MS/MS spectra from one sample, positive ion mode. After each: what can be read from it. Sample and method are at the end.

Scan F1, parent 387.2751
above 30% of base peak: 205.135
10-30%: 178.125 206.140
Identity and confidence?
The ion is C20H36N4NaO2+. Retention time: 2.5 min.
Peak assignments: 205.135 = C12H17N2O+

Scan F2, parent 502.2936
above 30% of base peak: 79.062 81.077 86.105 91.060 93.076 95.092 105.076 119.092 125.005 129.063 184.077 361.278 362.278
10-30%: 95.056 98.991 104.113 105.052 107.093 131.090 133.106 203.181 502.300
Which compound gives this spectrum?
Precursor ion composition C25H45NO7P+; no structure assigned. Retention time: 2.9 min.
Peak assignments: 184.077 = C12H10NO+; 203.181 = C15H23+; 361.278 = C23H37O3+; 502.300 = C25H45NO7P+ precursor

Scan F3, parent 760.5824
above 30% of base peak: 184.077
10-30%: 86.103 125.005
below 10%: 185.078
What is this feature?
Likely formula C42H82NO8P ([M+H]+, ion C42H83NO8P+). Class: Glycerophospholipids. Retention time: 3.7 min.
Peak assignments: 184.077 = C12H10NO+

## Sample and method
Sample origin: Mus musculus
Mass spectrometer: impact
Study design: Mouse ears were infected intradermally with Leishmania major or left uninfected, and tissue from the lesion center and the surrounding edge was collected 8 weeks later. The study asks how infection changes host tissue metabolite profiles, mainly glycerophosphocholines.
Run details: treatment: uninfected control; extract: organic (dichloromethane:methanol 3:1); time: 8 weeks post-infection; material: ear tissue, lesion-adjacent edge or matched edge
Title: Leishmania major ear infection Apr 2017
Repository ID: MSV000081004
